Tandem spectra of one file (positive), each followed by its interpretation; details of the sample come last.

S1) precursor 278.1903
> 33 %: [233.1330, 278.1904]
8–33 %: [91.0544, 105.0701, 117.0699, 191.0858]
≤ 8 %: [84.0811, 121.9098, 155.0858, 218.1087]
Putatively Amitriptyline (C20H23N, [M+H]+): CN(C)CCC=C1c2ccccc2CCc2ccccc21. (Benzenoids > Dibenzocycloheptenes). Elutes at 0.5 min.
Peaks:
- m/z 84.0811 C5H10N+
- m/z 91.0544 C7H7+ benzyl/tropylium
- m/z 105.0701 C8H9+
- m/z 117.0699 C9H9+
- m/z 155.0858 C12H11+
- m/z 191.0858 C15H11+ (C5H13N lost)
- m/z 233.1330 C18H17+ (C2H7N lost)
- m/z 278.1904 C20H24N+ (precursor)

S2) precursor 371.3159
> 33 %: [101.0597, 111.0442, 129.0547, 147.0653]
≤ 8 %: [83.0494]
Neutral formula C22H42O4 ([M+H]+); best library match Di(2-ethylhexyl) adipate, SMILES CCCCC(CC)COC(=O)CCCCC(=O)OCC(CC)CCCC. Elutes at 6.0 min.
Peaks:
- m/z 83.0494 C5H7O+
- m/z 101.0597 C5H9O2+
- m/z 111.0442 C6H7O2+
- m/z 129.0547 C6H9O3+
- m/z 147.0653 C6H11O4+

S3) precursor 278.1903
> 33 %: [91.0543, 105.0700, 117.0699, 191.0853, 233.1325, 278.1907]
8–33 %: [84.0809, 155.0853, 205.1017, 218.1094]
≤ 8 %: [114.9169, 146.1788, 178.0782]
Putatively Amitriptyline (C20H23N, [M+H]+): CN(C)CCC=C1c2ccccc2CCc2ccccc21. Elutes at 1.6 min.
Peaks:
- m/z 84.0809 C5H10N+
- m/z 91.0543 C7H7+ benzyl/tropylium
- m/z 105.0700 C8H9+
- m/z 117.0699 C9H9+
- m/z 155.0853 C12H11+
- m/z 191.0853 C15H11+ (C5H13N lost)
- m/z 205.1017 C16H13+ from *C=C1c2ccccc2CCc2ccccc21
- m/z 233.1325 C18H17+ (C2H7N lost)
- m/z 278.1907 C20H24N+ (precursor)

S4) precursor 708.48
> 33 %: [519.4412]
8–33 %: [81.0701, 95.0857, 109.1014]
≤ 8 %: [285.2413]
phosphatidylglycerol (or its isomer BMP); PG 30:2; C36H67O10P; [M+NH4]+. Elutes at 5.3 min.
Peaks:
- m/z 81.0701 C6H9+
- m/z 95.0857 C7H11+
- m/z 109.1014 C8H13+
- m/z 285.2413 C17H33O3+
- m/z 519.4412 C33H59O4+

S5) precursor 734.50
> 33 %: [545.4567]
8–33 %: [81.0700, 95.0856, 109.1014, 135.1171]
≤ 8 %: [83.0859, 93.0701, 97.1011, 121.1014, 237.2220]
[M+NH4]+ of PG 32:3, C38H69O10P (rule-based lipid annotation). Elutes at 5.5 min.
Peaks:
- m/z 81.0700 C6H9+
- m/z 83.0859 C6H11+
- m/z 93.0701 C7H9+
- m/z 95.0856 C7H11+
- m/z 97.1011 C7H13+
- m/z 109.1014 C8H13+
- m/z 121.1014 C9H13+
- m/z 135.1171 C10H15+
- m/z 237.2220 C16H29O+
- m/z 545.4567 C35H61O4+

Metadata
Instrument: Q Exactive
Sample metadata: run type: blank
Project: Fungal Siderophores
Accession: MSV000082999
